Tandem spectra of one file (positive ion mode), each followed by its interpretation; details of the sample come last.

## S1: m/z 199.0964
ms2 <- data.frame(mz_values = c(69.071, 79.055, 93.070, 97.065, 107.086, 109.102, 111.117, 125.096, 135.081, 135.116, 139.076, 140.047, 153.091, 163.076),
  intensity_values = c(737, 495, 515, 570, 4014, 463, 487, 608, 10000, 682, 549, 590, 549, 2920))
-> Fragment formulas: 163.076 C10H11O2+, 135.081 C9H11O+, 107.086 C8H11+, 69.071 C5H9+. Ion C10H15O4+, likely [M+H]+ of C10H14O4; structure open. tR 11.3 min.

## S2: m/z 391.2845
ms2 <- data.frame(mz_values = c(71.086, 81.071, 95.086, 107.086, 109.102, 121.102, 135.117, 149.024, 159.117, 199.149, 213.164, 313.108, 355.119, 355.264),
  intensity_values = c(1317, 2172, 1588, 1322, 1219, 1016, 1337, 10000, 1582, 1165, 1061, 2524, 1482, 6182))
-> Assigned ions: 355.264 C24H35O2+, 149.024 C8H5O3+. The ion is C24H39O4+. Class: Steroids and steroid derivatives. tR 11.4 min.

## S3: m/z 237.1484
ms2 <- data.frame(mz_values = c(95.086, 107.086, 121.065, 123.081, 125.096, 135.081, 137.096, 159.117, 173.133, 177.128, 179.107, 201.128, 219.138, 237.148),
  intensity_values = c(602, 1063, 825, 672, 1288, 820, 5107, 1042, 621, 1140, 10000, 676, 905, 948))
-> Fragments: 179.107 C11H15O2+, 137.096 C9H13O+, 125.096 C8H13O+. Ion C14H21O3+, likely [M+H]+ of C14H20O3; structure open. tR 11.4 min.
Chance of each structure for C14H20O3 [M+H]+: 0.39 CC(=O)C=C(C)C12OOC(C=C1C)CC2(C)C | 0.07 CC(=O)C=C(C)C12OC1(C)C1OC1CC2(C)C | 0.05 CC(=O)C=CC12OC1(C)C1(CCC2(C)C)CO1 | 0.49 none of these

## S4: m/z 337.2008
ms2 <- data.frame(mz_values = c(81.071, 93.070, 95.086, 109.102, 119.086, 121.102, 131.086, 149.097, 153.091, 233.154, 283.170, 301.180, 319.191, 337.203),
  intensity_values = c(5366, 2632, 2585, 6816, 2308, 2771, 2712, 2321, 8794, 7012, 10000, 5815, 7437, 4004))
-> Assigned ions: 319.191 C19H27O4+, 283.170 C19H23O2+, 153.091 C9H13O2+. The ion is C19H29O5+. tR 11.4 min.

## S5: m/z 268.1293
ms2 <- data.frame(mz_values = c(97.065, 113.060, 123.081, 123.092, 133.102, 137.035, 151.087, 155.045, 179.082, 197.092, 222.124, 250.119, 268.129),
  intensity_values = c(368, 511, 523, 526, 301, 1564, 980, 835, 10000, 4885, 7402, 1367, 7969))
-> Fragment formulas: 250.119 C12H16N3O3+, 222.124 C11H16N3O2+, 197.092 C9H13N2O3+, 179.082 C9H11N2O2+, 151.087 C8H11N2O+, 137.035 C6H5N2O2+. Ion C12H18N3O4+, likely [M+H]+ of C12H17N3O4; structure open. tR 11.4 min.

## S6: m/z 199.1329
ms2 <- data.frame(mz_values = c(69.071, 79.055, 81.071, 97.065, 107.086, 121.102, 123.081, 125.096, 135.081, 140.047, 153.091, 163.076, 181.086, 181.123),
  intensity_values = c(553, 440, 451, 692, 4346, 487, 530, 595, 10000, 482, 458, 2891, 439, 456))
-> Peaks explained: 135.081 C9H11O+, 125.096 C8H13O+, 107.086 C8H11+, 97.065 C6H9O+. The ion is C11H19O3+. tR 11.4 min.

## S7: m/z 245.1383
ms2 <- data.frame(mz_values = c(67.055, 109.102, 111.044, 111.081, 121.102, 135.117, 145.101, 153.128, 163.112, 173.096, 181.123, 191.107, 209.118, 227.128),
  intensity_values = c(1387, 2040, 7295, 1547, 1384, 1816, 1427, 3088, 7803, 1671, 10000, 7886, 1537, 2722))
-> Fragment formulas: 191.107 C12H15O2+, 181.123 C11H17O2+, 163.112 C11H15O+. Ion C12H21O5+, likely [M+H]+ of C12H20O5; structure open. tR 11.4 min.
Chance of each structure for C12H20O5 [M+H]+: 0.18 4-Oxododecanedioic acid, O=C(O)CCCCCCCC(=O)CCC(=O)O | 0.82 none of these

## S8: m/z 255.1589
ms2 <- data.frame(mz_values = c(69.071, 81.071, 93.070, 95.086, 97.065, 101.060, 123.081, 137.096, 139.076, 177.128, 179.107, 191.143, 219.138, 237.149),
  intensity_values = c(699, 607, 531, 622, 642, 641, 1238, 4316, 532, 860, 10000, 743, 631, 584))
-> Fragment formulas: 179.107 C11H15O2+, 137.096 C9H13O+, 123.081 C8H11O+. Ion C14H23O4+, likely [M+H]+ of C14H22O4; structure open. tR 11.4 min.

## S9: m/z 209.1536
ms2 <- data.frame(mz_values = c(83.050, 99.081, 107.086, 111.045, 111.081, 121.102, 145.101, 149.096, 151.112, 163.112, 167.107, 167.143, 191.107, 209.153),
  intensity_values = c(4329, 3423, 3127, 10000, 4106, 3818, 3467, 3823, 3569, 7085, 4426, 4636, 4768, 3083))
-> Fragments: 167.143 C11H19O+, 167.107 C10H15O2+, 163.112 C11H15O+, 111.045 C6H7O2+. The ion is C13H21O2+. tR 11.4 min.

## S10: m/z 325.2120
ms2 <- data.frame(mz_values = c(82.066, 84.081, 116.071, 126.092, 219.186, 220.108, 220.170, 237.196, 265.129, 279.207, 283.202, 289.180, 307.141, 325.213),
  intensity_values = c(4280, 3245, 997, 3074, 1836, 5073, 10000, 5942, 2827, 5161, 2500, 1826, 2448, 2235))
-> Assigned ions: 237.196 C14H25N2O+, 220.170 C14H22NO+. The ion is C17H29N2O4+. Class: Carboxylic acids and derivatives. tR 11.5 min.

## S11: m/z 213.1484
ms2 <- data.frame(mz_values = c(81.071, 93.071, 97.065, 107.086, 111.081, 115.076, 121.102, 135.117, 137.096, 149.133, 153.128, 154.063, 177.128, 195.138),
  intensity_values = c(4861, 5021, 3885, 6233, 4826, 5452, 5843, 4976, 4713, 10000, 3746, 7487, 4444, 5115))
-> Fragments: 149.133 C11H17+, 121.102 C9H13+, 115.076 C6H11O2+, 107.086 C8H11+. The ion is C12H21O3+. tR 11.5 min.

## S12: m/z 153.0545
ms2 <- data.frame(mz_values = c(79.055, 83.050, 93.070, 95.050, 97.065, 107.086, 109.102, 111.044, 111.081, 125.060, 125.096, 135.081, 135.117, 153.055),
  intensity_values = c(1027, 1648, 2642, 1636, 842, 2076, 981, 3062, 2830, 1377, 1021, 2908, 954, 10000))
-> Peaks explained: 111.044 C6H7O2+, 83.050 C5H7O+. The ion is C8H9O3+. tR 11.5 min.

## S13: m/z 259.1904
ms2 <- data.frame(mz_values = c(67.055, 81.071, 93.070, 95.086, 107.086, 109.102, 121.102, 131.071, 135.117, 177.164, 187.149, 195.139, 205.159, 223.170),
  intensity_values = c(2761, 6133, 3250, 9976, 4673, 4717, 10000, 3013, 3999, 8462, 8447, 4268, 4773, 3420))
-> Fragments: 187.149 C14H19+, 177.164 C13H21+, 121.102 C9H13+, 95.086 C7H11+. Ion C14H27O4+, likely [M+H]+ of C14H26O4; structure open. tR 11.6 min.

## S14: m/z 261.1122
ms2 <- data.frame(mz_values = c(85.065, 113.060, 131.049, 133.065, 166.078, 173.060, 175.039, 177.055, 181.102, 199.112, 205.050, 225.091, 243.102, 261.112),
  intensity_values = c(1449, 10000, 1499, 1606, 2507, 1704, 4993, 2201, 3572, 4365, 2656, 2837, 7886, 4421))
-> Peaks explained: 243.102 C15H15O3+, 175.039 C10H7O3+, 113.060 C6H9O2+. The ion is C15H17O4+. tR 11.6 min.

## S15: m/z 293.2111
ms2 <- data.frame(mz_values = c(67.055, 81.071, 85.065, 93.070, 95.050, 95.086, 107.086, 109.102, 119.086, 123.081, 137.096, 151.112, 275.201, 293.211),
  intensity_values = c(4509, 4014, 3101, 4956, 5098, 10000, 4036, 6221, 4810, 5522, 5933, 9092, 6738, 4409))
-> Fragments: 275.201 C18H27O2+, 151.112 C10H15O+, 109.102 C8H13+, 95.086 C7H11+. The ion is C18H29O3+. Class: Fatty Acyls. tR 11.6 min.

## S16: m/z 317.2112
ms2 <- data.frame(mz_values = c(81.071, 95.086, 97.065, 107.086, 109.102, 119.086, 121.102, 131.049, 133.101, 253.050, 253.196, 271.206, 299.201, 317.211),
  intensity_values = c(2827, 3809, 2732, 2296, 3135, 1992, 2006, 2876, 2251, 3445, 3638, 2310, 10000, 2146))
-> Fragments: 299.201 C20H27O2+, 253.196 C19H25+, 95.086 C7H11+. The ion is C20H29O3+. tR 11.6 min.

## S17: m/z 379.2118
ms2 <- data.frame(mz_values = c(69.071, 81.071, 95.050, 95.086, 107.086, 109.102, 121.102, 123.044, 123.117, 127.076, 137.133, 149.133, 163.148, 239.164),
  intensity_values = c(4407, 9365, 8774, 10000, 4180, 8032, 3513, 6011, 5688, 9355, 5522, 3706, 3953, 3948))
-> Main product ions: 127.076 C7H11O2+, 95.086 C7H11+, 81.071 C6H9+. Ion C21H31O6+, likely [M+H]+ of C21H30O6; structure open. tR 11.6 min.

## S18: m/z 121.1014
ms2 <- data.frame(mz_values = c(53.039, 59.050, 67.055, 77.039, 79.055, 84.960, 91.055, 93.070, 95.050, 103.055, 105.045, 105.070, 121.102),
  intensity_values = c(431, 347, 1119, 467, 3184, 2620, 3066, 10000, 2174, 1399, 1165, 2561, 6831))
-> Main product ions: 93.070 C7H9+, 91.055 C7H7+, 79.055 C6H7+. The ion is C9H13+. tR 11.7 min.
Chance of each structure for C9H14O [M+H-H2O]+: 0.06 2-methylocta-3,5,7-trien-2-ol, C=CC=CC=CC(C)(C)O | 0.06 nona-3,5,7-trien-2-ol, CC=CC=CC=CC(C)O | 0.04 2,6-dimethylhept-5-en-3-yn-2-ol, CC(C)=CC#CC(C)(C)O | 0.84 none of these

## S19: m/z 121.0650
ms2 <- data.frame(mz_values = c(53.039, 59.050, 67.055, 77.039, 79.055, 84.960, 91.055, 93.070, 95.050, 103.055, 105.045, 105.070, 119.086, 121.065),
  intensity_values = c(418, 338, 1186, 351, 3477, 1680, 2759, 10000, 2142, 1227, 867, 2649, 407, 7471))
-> Main product ions: 93.070 C7H9+, 79.055 C6H7+. The ion is C8H9O+. Class: Benzene and substituted derivatives. tR 11.7 min.

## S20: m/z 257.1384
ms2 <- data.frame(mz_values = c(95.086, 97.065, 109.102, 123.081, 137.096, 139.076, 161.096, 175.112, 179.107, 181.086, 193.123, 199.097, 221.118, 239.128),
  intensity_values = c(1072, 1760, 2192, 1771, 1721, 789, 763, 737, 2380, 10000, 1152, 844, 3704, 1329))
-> Fragments: 221.118 C13H17O3+, 181.086 C10H13O3+, 179.107 C11H15O2+. Ion C13H21O5+, likely [M+H]+ of C13H20O5; structure open. tR 11.7 min.

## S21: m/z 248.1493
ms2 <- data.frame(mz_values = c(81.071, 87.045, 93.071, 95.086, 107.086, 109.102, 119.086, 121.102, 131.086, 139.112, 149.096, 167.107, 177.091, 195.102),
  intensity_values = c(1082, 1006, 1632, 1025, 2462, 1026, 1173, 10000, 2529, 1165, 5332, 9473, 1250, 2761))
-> Fragment formulas: 167.107 C10H15O2+, 149.096 C10H13O+, 121.102 C9H13+. Ion C11H22NO5+, likely [M+NH4]+ of C11H18O5; structure open. tR 11.7 min.

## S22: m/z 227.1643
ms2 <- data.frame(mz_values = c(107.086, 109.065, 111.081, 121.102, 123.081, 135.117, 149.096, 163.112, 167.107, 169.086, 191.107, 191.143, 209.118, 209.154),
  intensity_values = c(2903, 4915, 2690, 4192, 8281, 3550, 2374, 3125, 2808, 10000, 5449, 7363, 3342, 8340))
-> Peaks explained: 209.154 C13H21O2+, 191.143 C13H19O+, 169.086 C9H13O3+, 123.081 C8H11O+. Ion C13H23O3+, likely [M+H]+ of C13H22O3; structure open. tR 11.7 min.

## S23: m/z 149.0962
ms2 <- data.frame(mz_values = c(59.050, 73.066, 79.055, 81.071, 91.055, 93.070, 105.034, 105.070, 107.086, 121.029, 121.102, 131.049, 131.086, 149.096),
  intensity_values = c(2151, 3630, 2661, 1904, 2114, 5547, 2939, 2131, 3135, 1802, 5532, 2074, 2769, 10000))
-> Assigned ions: 121.102 C9H13+, 93.070 C7H9+, 73.066 C4H9O+. The ion is C10H13O+. tR 11.7 min.

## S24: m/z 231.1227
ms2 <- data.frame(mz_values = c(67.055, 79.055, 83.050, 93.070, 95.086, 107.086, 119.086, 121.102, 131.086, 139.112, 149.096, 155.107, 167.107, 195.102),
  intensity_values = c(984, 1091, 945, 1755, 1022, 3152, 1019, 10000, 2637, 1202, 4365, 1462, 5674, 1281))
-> Assigned ions: 167.107 C10H15O2+, 149.096 C10H13O+, 121.102 C9H13+, 107.086 C8H11+. Ion C11H19O5+, likely [M+H]+ of C11H18O5; structure open. tR 11.7 min.

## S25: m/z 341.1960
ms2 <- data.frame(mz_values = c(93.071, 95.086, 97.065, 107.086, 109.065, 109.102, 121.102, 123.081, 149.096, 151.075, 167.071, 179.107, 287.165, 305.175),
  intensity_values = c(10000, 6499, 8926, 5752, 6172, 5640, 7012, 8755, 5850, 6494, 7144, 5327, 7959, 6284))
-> Peaks explained: 97.065 C6H9O+, 93.071 C7H9+. The ion is C18H29O6+. tR 11.7 min.

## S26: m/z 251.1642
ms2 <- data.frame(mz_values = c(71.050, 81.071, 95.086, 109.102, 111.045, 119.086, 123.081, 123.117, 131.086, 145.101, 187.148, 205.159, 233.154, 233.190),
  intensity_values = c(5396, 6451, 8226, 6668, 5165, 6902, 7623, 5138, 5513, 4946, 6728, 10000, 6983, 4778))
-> Assigned ions: 205.159 C14H21O+, 123.081 C8H11O+, 95.086 C7H11+. The ion is C15H23O3+. tR 11.7 min.

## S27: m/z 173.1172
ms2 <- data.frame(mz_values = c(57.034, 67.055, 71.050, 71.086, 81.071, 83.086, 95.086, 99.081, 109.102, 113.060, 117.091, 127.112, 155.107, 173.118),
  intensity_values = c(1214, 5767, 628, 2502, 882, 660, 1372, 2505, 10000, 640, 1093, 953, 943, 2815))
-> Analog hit: FA 9:2 | [M+H]+ | delta +18.0106 | +H2O. That gives C9H17O3+. Suggests water added: a hydrated form, or a less dehydrated ion of the same compound. The scaffold is a hypothesis. tR 11.7 min.

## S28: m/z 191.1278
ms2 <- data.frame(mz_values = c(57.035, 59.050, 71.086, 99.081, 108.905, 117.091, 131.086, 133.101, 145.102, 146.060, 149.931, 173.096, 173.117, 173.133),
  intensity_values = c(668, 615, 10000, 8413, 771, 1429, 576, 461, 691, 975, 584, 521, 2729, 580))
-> Fragment formulas: 99.081 C6H11O+, 71.086 C5H11+. Ion C9H19O4+, likely [M+H]+ of C9H18O4; structure open. tR 11.7 min.
Chance of each structure for C9H18O4 [M+H]+: 0.49 [(2R)-2,3-dihydroxypropyl] hexanoate, CCCCCC(=O)OCC(O)CO | 0.51 none of these

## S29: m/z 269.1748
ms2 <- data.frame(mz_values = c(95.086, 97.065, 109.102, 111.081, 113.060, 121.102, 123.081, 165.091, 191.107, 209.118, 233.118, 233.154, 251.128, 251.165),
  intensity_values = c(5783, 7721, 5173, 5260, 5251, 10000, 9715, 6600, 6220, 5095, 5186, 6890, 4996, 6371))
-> Main product ions: 251.165 C15H23O3+, 233.154 C15H21O2+, 165.091 C10H13O2+, 123.081 C8H11O+, 121.102 C9H13+, 97.065 C6H9O+. The ion is C15H25O4+. tR 11.8 min.

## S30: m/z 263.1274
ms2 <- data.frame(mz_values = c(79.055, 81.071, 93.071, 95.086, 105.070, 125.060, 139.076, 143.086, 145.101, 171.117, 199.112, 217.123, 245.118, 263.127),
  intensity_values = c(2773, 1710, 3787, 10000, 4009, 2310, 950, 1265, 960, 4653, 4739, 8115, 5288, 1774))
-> Main product ions: 245.118 C15H17O3+, 217.123 C14H17O2+, 95.086 C7H11+. Ion C15H19O4+, likely [M+H]+ of C15H18O4; structure open. tR 11.8 min.

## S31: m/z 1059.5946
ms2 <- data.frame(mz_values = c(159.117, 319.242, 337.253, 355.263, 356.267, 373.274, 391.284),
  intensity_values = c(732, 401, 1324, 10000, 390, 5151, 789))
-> No confident match or formula. tR 11.9 min.

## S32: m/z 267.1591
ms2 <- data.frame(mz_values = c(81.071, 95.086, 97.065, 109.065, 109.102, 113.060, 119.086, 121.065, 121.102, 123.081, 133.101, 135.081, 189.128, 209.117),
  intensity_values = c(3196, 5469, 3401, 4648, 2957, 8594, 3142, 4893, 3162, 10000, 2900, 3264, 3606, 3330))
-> Peaks explained: 123.081 C8H11O+, 113.060 C6H9O2+. The ion is C15H23O4+. tR 11.9 min.
Chance of each structure: 0.08 Dihydroartemisinin, CC1CCC2C(C)C(O)OC3OC4(C)CCC1C32OO4 as [M+H-H2O]+ | 0.05 CC1=COC2OC3(C)CCC4C(C)CCC1C24OO3 as [M+H]+ | 0.04 Deoxyartemisinin, CC1CCC2C(C)C(=O)OC3OC4(C)CCC1C32O4 as [M+H]+ | 0.83 none of these

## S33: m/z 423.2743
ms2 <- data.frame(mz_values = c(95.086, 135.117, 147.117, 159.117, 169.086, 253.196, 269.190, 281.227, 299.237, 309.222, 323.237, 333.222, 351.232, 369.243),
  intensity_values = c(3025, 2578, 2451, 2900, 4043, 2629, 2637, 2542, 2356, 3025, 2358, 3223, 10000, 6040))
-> Assigned ions: 369.243 C24H33O3+, 351.232 C24H31O2+. Ion C24H39O6+, likely [M+H]+ of C24H38O6; structure open. Class: Steroids and steroid derivatives. tR 11.9 min.

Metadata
Sample origin: Mus musculus
Acquired on: Q-Exactive
Study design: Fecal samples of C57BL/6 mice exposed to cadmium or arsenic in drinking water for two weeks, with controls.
Material: feces
Strain: C57BL/6
Method: nanoLC Q-Exactive positive DDA
Time: 2 weeks exposure
Medium: drinking water
Title: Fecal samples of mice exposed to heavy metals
